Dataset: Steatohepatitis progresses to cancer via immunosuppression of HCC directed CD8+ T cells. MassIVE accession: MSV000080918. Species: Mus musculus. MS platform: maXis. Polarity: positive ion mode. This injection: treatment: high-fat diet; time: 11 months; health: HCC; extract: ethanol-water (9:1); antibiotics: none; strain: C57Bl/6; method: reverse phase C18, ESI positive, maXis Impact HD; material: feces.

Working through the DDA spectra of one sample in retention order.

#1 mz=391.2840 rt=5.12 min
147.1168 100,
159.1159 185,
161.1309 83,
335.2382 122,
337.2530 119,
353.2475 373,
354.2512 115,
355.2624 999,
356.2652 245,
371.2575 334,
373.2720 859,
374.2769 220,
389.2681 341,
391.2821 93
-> The ion is C24H39O4+. Class: Steroids and steroid derivatives.
Annotated peaks: 147.1168: C11H15+; 159.1159: C12H15+; 337.2530: C24H33O+; 355.2624: C24H35O2+; 373.2720: C24H37O3+; 391.2821: C24H39O4+ precursor

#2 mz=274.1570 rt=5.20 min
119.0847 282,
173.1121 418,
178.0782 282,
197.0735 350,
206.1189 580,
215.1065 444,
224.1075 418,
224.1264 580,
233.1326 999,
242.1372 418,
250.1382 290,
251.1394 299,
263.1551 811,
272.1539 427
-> No confident match or formula.

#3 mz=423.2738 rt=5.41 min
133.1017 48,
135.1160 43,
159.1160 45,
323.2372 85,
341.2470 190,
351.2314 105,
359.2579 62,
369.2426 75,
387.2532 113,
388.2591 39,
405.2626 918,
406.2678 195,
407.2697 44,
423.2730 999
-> The ion is C24H39O6+.
Annotated peaks: 133.1017: C10H13+; 135.1160: C10H15+; 159.1160: C12H15+; 323.2372: C23H31O+; 341.2470: C23H33O2+; 351.2314: C24H31O2+; 359.2579: C23H35O3+; 369.2426: C24H33O3+; 387.2532: C24H35O4+; 405.2626: C24H37O5+; 423.2730: C24H39O6+ precursor

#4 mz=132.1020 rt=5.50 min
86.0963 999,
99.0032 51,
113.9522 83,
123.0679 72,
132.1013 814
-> C6H14NO2+; most likely C6H13NO2 as [M+H]+. No structure assigned. Class: Carboxylic acids and derivatives.
Possible structures for C6H13NO2 [M+H]+ (probability): Isoleucine, CCC(C)C(N)C(=O)O 0.30; Leucine, CC(C)CC(N)C(=O)O 0.05; not listed 0.65
Annotated peaks: 86.0963: C5H12N+; 132.1013: C6H14NO2+ precursor

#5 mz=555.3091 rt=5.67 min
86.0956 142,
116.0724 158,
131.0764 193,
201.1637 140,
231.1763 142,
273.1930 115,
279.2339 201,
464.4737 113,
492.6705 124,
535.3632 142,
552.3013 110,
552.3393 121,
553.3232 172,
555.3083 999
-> Unknown.

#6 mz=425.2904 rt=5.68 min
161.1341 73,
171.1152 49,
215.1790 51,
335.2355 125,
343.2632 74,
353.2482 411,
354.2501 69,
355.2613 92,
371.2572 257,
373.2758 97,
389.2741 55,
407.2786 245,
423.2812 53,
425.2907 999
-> C24H41O6+; most likely C24H40O6 as [M+H]+. No structure assigned. Class: Steroids and steroid derivatives.
Possible structures for C24H40O6 [M+H]+ (probability): CC(CCC(=O)O)C1CCC2C3C(O)C(O)C4CC(O)CCC4(C)C3CC(O)C12C 0.03; 2b-Hydroxycholate, CC(CCC(=O)O)C1CCC2C3C(O)CC4CC(O)C(O)CC4(C)C3CC(O)C12C 0.03; CC(CCC(=O)OO)C1CCC2C3C(O)CC4CC(O)CCC4(C)C3CC(O)C12C 0.03; CC(CCC(=O)O)C1CCC2C3C(O)CC4(O)CC(O)CCC4(C)C3CC(O)C12C 0.03; not listed 0.88
Annotated peaks: 215.1790: C16H23+; 335.2355: C24H31O+; 343.2632: C23H35O2+; 353.2482: C24H33O2+; 371.2572: C24H35O3+; 407.2786: C24H39O5+; 425.2907: C24H41O6+ precursor

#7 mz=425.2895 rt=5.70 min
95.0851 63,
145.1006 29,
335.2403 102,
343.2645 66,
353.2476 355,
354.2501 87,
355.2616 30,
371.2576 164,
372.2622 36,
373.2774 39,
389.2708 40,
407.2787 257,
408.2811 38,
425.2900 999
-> C24H41O6+; most likely C24H40O6 as [M+H]+. No structure assigned. Class: Steroids and steroid derivatives.
Possible structures for C24H40O6 [M+H]+ (probability): CC(CCC(=O)O)C1CCC2C3C(O)C(O)C4CC(O)CCC4(C)C3CC(O)C12C 0.03; 2b-Hydroxycholate, CC(CCC(=O)O)C1CCC2C3C(O)CC4CC(O)C(O)CC4(C)C3CC(O)C12C 0.03; CC(CCC(=O)OO)C1CCC2C3C(O)CC4CC(O)CCC4(C)C3CC(O)C12C 0.03; CC(CCC(=O)O)C1CCC2C3C(O)CC4(O)CC(O)CCC4(C)C3CC(O)C12C 0.03; not listed 0.88
Annotated peaks: 95.0851: C7H11+; 145.1006: C11H13+; 353.2476: C24H33O2+; 371.2576: C24H35O3+; 407.2787: C24H39O5+; 425.2900: C24H41O6+ precursor

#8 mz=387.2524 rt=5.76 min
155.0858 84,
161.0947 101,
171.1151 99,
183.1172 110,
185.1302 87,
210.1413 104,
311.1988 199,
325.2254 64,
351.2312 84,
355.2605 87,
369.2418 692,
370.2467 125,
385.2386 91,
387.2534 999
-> The ion is C24H35O4+.
Annotated peaks: 155.0858: C12H11+; 183.1172: C14H15+; 351.2312: C24H31O2+; 369.2418: C24H33O3+; 387.2534: C24H35O4+ precursor
